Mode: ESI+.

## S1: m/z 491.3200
m=70.0654 h=158 C4H8N+; m=72.0810 h=306 C4H10N+; m=84.0445 h=16; m=84.0810 h=62 C5H10N+; m=86.0965 h=999 C5H12N+; m=87.1000 h=30; m=110.0711 h=17; m=120.0807 h=674 C8H10N+; m=121.0842 h=37; m=124.0759 h=40 C7H10NO+; m=129.1020 h=38; m=132.1016 h=27; m=166.0860 h=31; m=180.1020 h=49 C10H14NO2+; m=185.1652 h=76 C10H21N2O+; m=199.1803 h=139 C11H23N2O+; m=213.1603 h=40; m=219.1492 h=126 C13H19N2O+; m=227.1752 h=119 C12H23N2O2+; m=229.1554 h=62 C11H21N2O3+; m=231.1707 h=161 C11H23N2O3+; m=233.1647 h=291 C14H21N2O+; m=234.1683 h=31; m=245.1850 h=80 C12H25N2O3+; m=247.1443 h=88 C14H19N2O2+; m=261.1592 h=177 C15H21N2O2+; m=265.1546 h=109 C14H21N2O3+; m=279.1704 h=39
Assignment: Ion C26H43N4O5+, likely [M+H]+ of C26H42N4O5; structure open. tR 3.6 min.

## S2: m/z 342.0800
m=55.0547 h=21; m=70.0651 h=13; m=72.0811 h=67; m=83.0857 h=23; m=84.0806 h=12; m=85.0281 h=8; m=86.0965 h=24; m=108.0807 h=13; m=126.0913 h=35; m=147.0652 h=13; m=150.0911 h=11; m=168.0681 h=45; m=168.1016 h=23; m=176.0261 h=42; m=202.0838 h=48; m=203.0370 h=309 C11H8ClN2+; m=204.0406 h=14; m=217.0711 h=165; m=218.0747 h=35; m=262.0895 h=10; m=289.1011 h=26; m=296.0504 h=30; m=297.0580 h=58 C17H11ClFN2+; m=304.0629 h=11 C18H11ClN3+; m=324.0696 h=731 C18H12ClFN3+; m=325.0729 h=71; m=325.1513 h=20; m=342.0807 h=999 precursor
Assignment: Tentative: alpha-Hydroxymidazolam (C18H13ClFN3O, [M+H]+), OCc1ncc2n1-c1ccc(Cl)cc1C(c1ccccc1F)=NC2, or a close isomer. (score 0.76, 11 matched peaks). tR 3.6 min.

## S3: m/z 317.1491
m=70.0654 h=108 C4H8N+; m=72.0810 h=330 C4H10N+; m=84.0809 h=260 C5H10N+; m=86.0964 h=424 C5H12N+; m=88.0389 h=59 C3H6NO2+; m=108.0805 h=87 C7H10N+; m=110.0710 h=60; m=120.0806 h=168 C8H10N+; m=124.0757 h=262 C7H10NO+; m=126.0908 h=90 C7H12NO+; m=138.0907 h=60 C8H12NO+; m=151.0869 h=68 C8H11N2O+; m=162.1131 h=66 C7H16NO3+; m=166.0869 h=89 C9H12NO2+; m=192.1022 h=244 C11H14NO2+; m=194.1175 h=207 C11H16NO2+; m=229.1334 h=999 C14H17N2O+; m=255.1488 h=95 C16H19N2O+; m=257.1282 h=711 C15H17N2O2+; m=258.1592 h=101; m=271.1439 h=572 C16H19N2O2+; m=271.1698 h=58; m=272.1252 h=68; m=285.1230 h=81 C16H17N2O3+; m=289.1545 h=556 C16H21N2O3+; m=299.1386 h=524 C17H19N2O3+; m=300.1707 h=97; m=317.1488 h=202 precursor
Assignment: Composition C17H21N2O4+; not identified further. tR 3.6 min.

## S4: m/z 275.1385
m=55.0546 h=32; m=71.0492 h=35; m=72.0810 h=113 C4H10N+; m=81.0697 h=29; m=83.0857 h=38; m=84.0808 h=172 C5H10N+; m=84.9598 h=28; m=86.0965 h=234 C5H12N+; m=108.0806 h=49 C7H10N+; m=124.0761 h=34; m=126.0912 h=121 C7H12NO+; m=130.0649 h=70 C9H8N+; m=132.0809 h=47 C9H10N+; m=134.0969 h=29; m=146.0599 h=179 C9H8NO+; m=150.0916 h=572 C9H12NO+; m=151.0943 h=33; m=152.1082 h=32; m=159.0918 h=555 C10H11N2+; m=188.0706 h=999 C11H10NO2+; m=205.0968 h=251 C11H13N2O2+; m=207.0332 h=45; m=210.9504 h=55; m=229.1331 h=157 C14H17N2O+; m=246.0435 h=174; m=247.0472 h=115; m=264.0539 h=57; m=275.1419 h=39 precursor
Assignment: Ion C15H19N2O3+, likely [M+H]+ of C15H18N2O3; structure open. Class: Carboxylic acids and derivatives. tR 3.7 min.
Candidates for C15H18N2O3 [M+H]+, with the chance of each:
3-(1H-indol-3-yl)-2-(2-methylpropanamido)propanoic acid, CC(C)C(=O)NC(Cc1c[nH]c2ccccc12)C(=O)O, p=7%
C4:0 N-Acyl Tryptophan, CCCC(=O)NC(Cc1c[nH]c2ccccc12)C(=O)O (in silico), p=5%
none of these, p=88%

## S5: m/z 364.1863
m=55.0547 h=83 C4H7+; m=70.0653 h=204 C4H8N+; m=72.0809 h=453 C4H10N+; m=83.0853 h=181 C6H11+; m=84.0808 h=388 C5H10N+; m=86.0965 h=999 C5H12N+; m=96.0808 h=81 C6H10N+; m=110.0711 h=96 C5H8N3+; m=120.0806 h=223 C8H10N+; m=121.0649 h=91 C8H9O+; m=124.0754 h=485 C7H10NO+; m=126.0917 h=516 C7H12NO+; m=132.1021 h=66 C6H14NO2+; m=136.0754 h=224 C8H10NO+; m=138.0914 h=61 C8H12NO+; m=146.0959 h=89 C10H12N+; m=166.0865 h=181 C9H12NO2+; m=179.0815 h=232 C9H11N2O2+; m=180.1015 h=100 C10H14NO2+; m=204.0667 h=68; m=206.1176 h=532 C12H16NO2+; m=221.0919 h=937 C11H13N2O3+; m=222.0770 h=421 C11H12NO4+; m=234.0504 h=172 C10H8N3O4+; m=239.0844 h=74; m=240.0691 h=92; m=296.0200 h=235; m=346.1729 h=62
Assignment: Ion C18H26N3O5+, likely [M+H]+ of C18H25N3O5; structure open. tR 3.7 min.

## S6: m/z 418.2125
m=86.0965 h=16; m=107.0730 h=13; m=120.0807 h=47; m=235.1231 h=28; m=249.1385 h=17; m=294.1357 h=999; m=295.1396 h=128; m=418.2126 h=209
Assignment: Not annotated. tR 3.7 min.

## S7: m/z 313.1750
m=72.0810 h=34; m=84.0809 h=69 C5H10N+; m=86.0965 h=192 C5H12N+; m=104.1067 h=33; m=108.0444 h=46 C6H6NO+; m=110.0600 h=36; m=124.0756 h=127 C7H10NO+; m=126.0369 h=20; m=126.0913 h=289 C7H12NO+; m=136.0757 h=181 C8H10NO+; m=138.0548 h=232 C7H8NO2+; m=138.0911 h=127 C8H12NO+; m=154.0862 h=999 C8H12NO2+; m=155.0896 h=47; m=156.0768 h=69; m=158.0072 h=35; m=164.0706 h=340 C9H10NO2+; m=172.0423 h=33; m=182.0811 h=675 C9H12NO3+; m=206.0631 h=36; m=249.1602 h=84 C14H21N2O2+; m=251.1205 h=63; m=267.1703 h=342 C14H23N2O3+; m=268.1733 h=21; m=277.1006 h=106; m=295.1098 h=52; m=295.1650 h=43 C15H23N2O4+; m=313.1791 h=39 precursor
Assignment: Ion C15H25N2O5+, likely [M+H]+ of C15H24N2O5; structure open. tR 3.7 min.

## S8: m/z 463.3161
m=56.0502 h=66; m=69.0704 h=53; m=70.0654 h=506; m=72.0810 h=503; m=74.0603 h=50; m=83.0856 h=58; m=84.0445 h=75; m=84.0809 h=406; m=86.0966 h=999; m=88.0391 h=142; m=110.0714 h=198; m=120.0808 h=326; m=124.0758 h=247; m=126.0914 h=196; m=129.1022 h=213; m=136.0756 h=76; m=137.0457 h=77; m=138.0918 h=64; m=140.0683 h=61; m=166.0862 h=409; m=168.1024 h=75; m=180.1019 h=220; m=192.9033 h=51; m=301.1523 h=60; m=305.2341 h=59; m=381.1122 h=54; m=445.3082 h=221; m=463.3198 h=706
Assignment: Unknown. tR 3.7 min.

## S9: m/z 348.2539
m=55.0548 h=40 C4H7+; m=60.0449 h=44 C2H6NO+; m=70.0654 h=98 C4H8N+; m=72.0811 h=210 C4H10N+; m=81.0700 h=46 C6H9+; m=83.0858 h=49 C6H11+; m=84.0810 h=167 C5H10N+; m=86.0602 h=610 C4H8NO+; m=86.0965 h=414 C5H12N+; m=100.0755 h=48 C5H10NO+; m=113.0598 h=109 C6H9O2+; m=120.0808 h=47 C8H10N+; m=124.0757 h=423 C7H10NO+; m=126.0914 h=150 C7H12NO+; m=138.0910 h=56 C8H12NO+; m=157.1011 h=40 C12H13+; m=166.0859 h=50 C9H12NO2+; m=171.1168 h=115 C13H15+; m=180.1017 h=86 C10H14NO2+; m=207.0763 h=100; m=225.1640 h=85; m=237.1637 h=51 C18H21+; m=277.1953 h=113 C21H25+; m=295.2038 h=194; m=312.2328 h=179 C21H30NO+; m=330.2428 h=299 C21H32NO2+; m=331.2455 h=41; m=348.2536 h=999 precursor
Assignment: Ion formula probably C21H34NO3+. tR 3.7 min.

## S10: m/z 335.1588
m=70.0654 h=38; m=72.0809 h=39; m=84.0810 h=35; m=86.0964 h=60 C5H12N+; m=124.0757 h=39; m=126.0916 h=33; m=138.0912 h=30; m=150.0914 h=48 C9H12NO+; m=164.0708 h=27; m=166.0866 h=43 C9H12NO2+; m=192.1016 h=33; m=207.1128 h=199 C11H15N2O2+; m=208.1198 h=39; m=209.1286 h=30; m=210.1125 h=224 C11H16NO3+; m=217.1338 h=30; m=222.0736 h=76; m=243.1126 h=173 C14H15N2O2+; m=257.1280 h=181 C15H17N2O2+; m=258.1118 h=209 C15H16NO3+; m=271.1444 h=33; m=275.1397 h=39; m=275.1753 h=30; m=285.1227 h=999 C16H17N2O3+; m=286.1317 h=69; m=317.1499 h=198 C17H21N2O4+; m=318.1302 h=43; m=335.1580 h=192 precursor
Assignment: Composition C17H23N2O5+; not identified further. tR 3.7 min.

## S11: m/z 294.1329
m=72.0813 h=26; m=84.0811 h=58 C5H10N+; m=86.0966 h=112 C5H12N+; m=99.0442 h=76 C5H7O2+; m=107.0490 h=31; m=124.0756 h=57 C7H10NO+; m=145.1014 h=52 C11H13+; m=150.0918 h=48 C9H12NO+; m=159.1171 h=53 C12H15+; m=163.0634 h=28; m=164.0705 h=127 C9H10NO2+; m=168.1018 h=82 C9H14NO2+; m=185.0965 h=58 C13H13O+; m=187.1119 h=53 C13H15O+; m=188.1082 h=57; m=202.1234 h=94 C13H16NO+; m=213.0914 h=99 C14H13O2+; m=215.1079 h=126; m=216.1015 h=29; m=220.1333 h=29; m=230.1178 h=316 C14H16NO2+; m=240.1022 h=55 C15H14NO2+; m=248.1282 h=999 C14H18NO3+; m=249.1318 h=76; m=258.1125 h=320 C15H16NO3+; m=276.1224 h=896 C15H18NO4+; m=277.1263 h=61; m=294.1351 h=123 precursor
Assignment: Composition C15H20NO5+; not identified further. May be an in-source fragment of S6. tR 3.7 min.

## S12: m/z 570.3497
m=70.0654 h=463 C4H8N+; m=72.0811 h=17; m=84.0811 h=17; m=86.0965 h=999 C5H12N+; m=87.0998 h=25; m=112.0391 h=10; m=120.0808 h=15; m=169.1335 h=29; m=180.1020 h=24; m=215.1393 h=940 C10H19N2O3+; m=216.1432 h=56; m=225.1236 h=345 C11H17N2O3+; m=226.1268 h=20; m=243.1339 h=165 C11H19N2O4+; m=244.1364 h=11; m=328.2223 h=38; m=356.2188 h=42 C17H30N3O5+
Assignment: Ion C27H48N5O8+, likely [M+H]+ of C27H47N5O8; structure open. tR 3.8 min.

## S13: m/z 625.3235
m=70.0655 h=115 C4H8N+; m=72.0810 h=83 C4H10N+; m=86.0964 h=174 C5H12N+; m=120.0807 h=89 C8H10N+; m=124.0757 h=185 C7H10NO+; m=136.0759 h=67 C8H10NO+; m=138.0915 h=176 C8H12NO+; m=180.1022 h=258 C10H14NO2+; m=245.1287 h=61 C14H17N2O2+; m=275.1394 h=72 C15H19N2O3+; m=289.1543 h=66 C16H21N2O3+; m=292.1176 h=112 C15H18NO5+; m=299.1383 h=89 C17H19N2O3+; m=301.1541 h=310 C17H21N2O3+; m=303.1702 h=78 C17H23N2O3+; m=333.1441 h=93 C17H21N2O5+; m=346.1524 h=66; m=359.1602 h=183 C19H23N2O5+; m=377.1711 h=999 C19H25N2O6+; m=378.1758 h=106; m=464.2186 h=95 C26H30N3O5+; m=465.2199 h=65; m=466.2384 h=85 C31H32NO3+; m=470.2282 h=489 C25H32N3O6+; m=471.2333 h=77; m=482.2295 h=124 C26H32N3O6+; m=500.2397 h=786 C26H34N3O7+; m=501.2415 h=171
Assignment: Ion C33H45N4O8+, likely [M+H]+ of C33H44N4O8; structure open. tR 3.8 min.

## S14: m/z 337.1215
m=55.0548 h=15; m=70.0654 h=30; m=72.0812 h=79 C4H10N+; m=83.0857 h=17; m=84.0809 h=34; m=86.0966 h=75 C5H12N+; m=96.0810 h=13; m=110.0600 h=18; m=124.0758 h=234 C7H10NO+; m=125.0833 h=41; m=126.0916 h=90 C7H12NO+; m=138.0916 h=14; m=166.0323 h=155 C8H8NOS+; m=167.0404 h=77; m=168.0478 h=18; m=180.1022 h=47 C10H14NO2+; m=196.0431 h=16; m=259.1161 h=11; m=263.1213 h=103 C14H19N2OS+; m=273.1050 h=173 C15H17N2OS+; m=274.0877 h=117; m=286.1280 h=17; m=291.1158 h=999 C15H19N2O2S+; m=292.1189 h=98; m=301.1015 h=28; m=319.1109 h=952 C16H19N2O3S+; m=320.1136 h=83; m=337.1208 h=105 precursor
Assignment: Ion C16H21N2O4S+, likely [M+H]+ of C16H20N2O4S; structure open. tR 3.8 min.

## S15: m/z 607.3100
m=70.0655 h=287 C4H8N+; m=72.0810 h=228 C4H10N+; m=84.0444 h=70 C4H6NO+; m=84.0809 h=263 C5H10N+; m=86.0966 h=533 C5H12N+; m=120.0807 h=221 C8H10N+; m=124.0756 h=157 C7H10NO+; m=129.1017 h=76 C6H13N2O+; m=132.0806 h=52 C9H10N+; m=136.0757 h=73 C8H10NO+; m=148.0749 h=60 C9H10NO+; m=164.0707 h=56 C9H10NO2+; m=166.0865 h=308 C9H12NO2+; m=168.1022 h=57 C9H14NO2+; m=180.1018 h=999 C10H14NO2+; m=181.1061 h=57; m=257.1646 h=181 C16H21N2O+; m=273.1587 h=48 C16H21N2O2+; m=285.1224 h=195 C16H17N2O3+; m=301.1539 h=929 C17H21N2O3+; m=302.1591 h=72; m=303.1691 h=415 C17H23N2O3+; m=317.1501 h=60 C17H21N2O4+; m=358.1792 h=128 C24H24NO2+; m=359.1852 h=144; m=464.2171 h=62 C26H30N3O5+; m=482.2296 h=699 C26H32N3O6+; m=483.2323 h=164
Assignment: Ion C33H43N4O7+, likely [M+H]+ of C33H42N4O7; structure open. Class: Tetrapyrroles and derivatives. tR 3.9 min.

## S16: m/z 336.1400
m=70.0658 h=35; m=72.0811 h=144 C4H10N+; m=83.0858 h=31; m=84.0810 h=51 C5H10N+; m=85.0286 h=105 C4H5O2+; m=86.0965 h=243 C5H12N+; m=120.0809 h=90 C8H10N+; m=124.0758 h=342 C7H10NO+; m=126.0917 h=101 C7H12NO+; m=129.0550 h=42 C6H9O3+; m=136.0759 h=52 C8H10NO+; m=138.0912 h=616 C8H12NO+; m=139.0394 h=26; m=147.1163 h=27; m=150.0366 h=29; m=152.0532 h=43; m=164.0708 h=999 C9H10NO2+; m=165.0747 h=41; m=166.0866 h=53 C9H12NO2+; m=180.1020 h=42 C10H14NO2+; m=208.0969 h=805 C11H14NO3+; m=209.1003 h=118; m=210.0588 h=56; m=210.1124 h=41 C11H16NO3+; m=212.0744 h=104; m=276.1237 h=40; m=291.1161 h=130; m=319.1104 h=167
Assignment: C12H22N3O8+ fits the precursor and fragments; [M+H]+ of C12H21N3O8. Structure not assigned. tR 3.9 min.

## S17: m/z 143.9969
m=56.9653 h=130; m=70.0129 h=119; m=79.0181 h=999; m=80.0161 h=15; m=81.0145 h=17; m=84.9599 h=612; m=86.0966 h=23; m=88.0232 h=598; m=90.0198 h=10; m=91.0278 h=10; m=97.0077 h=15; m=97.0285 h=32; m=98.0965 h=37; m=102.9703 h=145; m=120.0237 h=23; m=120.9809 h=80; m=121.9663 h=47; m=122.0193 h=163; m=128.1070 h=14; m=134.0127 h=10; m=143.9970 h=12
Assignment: No confident match or formula. tR 4.0 min.

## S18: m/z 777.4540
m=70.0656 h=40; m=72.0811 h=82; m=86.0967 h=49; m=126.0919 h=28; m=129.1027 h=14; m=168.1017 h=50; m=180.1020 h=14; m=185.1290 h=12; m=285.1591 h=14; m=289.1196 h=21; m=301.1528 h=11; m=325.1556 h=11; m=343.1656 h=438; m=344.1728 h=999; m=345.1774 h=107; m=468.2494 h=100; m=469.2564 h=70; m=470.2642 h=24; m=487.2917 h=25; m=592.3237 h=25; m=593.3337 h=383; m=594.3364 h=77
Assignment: Not annotated. tR 4.0 min.

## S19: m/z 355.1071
m=72.0811 h=60 C4H10N+; m=84.0809 h=22; m=86.0964 h=91 C5H12N+; m=93.0696 h=20; m=106.0650 h=20; m=109.0763 h=54 C6H9N2+; m=124.0759 h=77 C7H10NO+; m=126.0911 h=26; m=145.0757 h=32; m=156.0115 h=57 C6H6NO2S+; m=168.0771 h=25; m=174.1029 h=29; m=186.0662 h=25; m=187.0723 h=20; m=200.0820 h=70 C11H10N3O+; m=229.0729 h=21; m=235.1438 h=36; m=242.0927 h=56 C13H12N3O2+; m=243.0880 h=187 C12H11N4O2+; m=244.0954 h=187 C12H12N4O2+•; m=257.1031 h=149 C13H13N4O2+; m=259.1190 h=959 C13H15N4O2+; m=260.1209 h=62; m=305.0343 h=32; m=305.0698 h=999 C13H13N4O3S+; m=306.0737 h=62; m=308.9011 h=26; m=323.0795 h=81 C13H15N4O4S+
Assignment: Ion C14H19N4O5S+, likely [M+H]+ of C14H18N4O5S; structure open. tR 4.0 min.

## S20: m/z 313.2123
m=55.0548 h=18; m=72.0810 h=60 C4H10N+; m=81.0701 h=17; m=83.0856 h=42 C6H11+; m=84.0809 h=21; m=84.9598 h=12; m=86.0966 h=36; m=91.0543 h=137 C7H7+; m=105.0696 h=15; m=109.1014 h=13; m=112.0758 h=155 C6H10NO+; m=124.0758 h=127 C7H10NO+; m=126.0911 h=81 C7H12NO+; m=148.0755 h=22; m=149.0800 h=11; m=152.1070 h=11; m=154.1228 h=475 C9H16NO+; m=164.0710 h=11; m=168.1385 h=999 C10H18NO+; m=169.1418 h=44; m=182.1176 h=119 C10H16NO2+; m=196.1336 h=262 C11H18NO2+; m=248.8994 h=11; m=251.1793 h=12; m=253.1961 h=12; m=266.9112 h=13; m=295.2043 h=47; m=313.2159 h=74 precursor
Assignment: Composition C16H29N2O4+; not identified further. Class: Carboxylic acids and derivatives. tR 4.1 min.

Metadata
Sample origin: Homo sapiens
Acquired on: Q Exactive
Preparation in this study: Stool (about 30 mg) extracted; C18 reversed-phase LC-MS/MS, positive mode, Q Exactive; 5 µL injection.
Material: feces
Clinical group: inflammatory bowel disease
Method: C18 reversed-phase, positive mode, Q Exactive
Data set: SEED - Hyperbaric
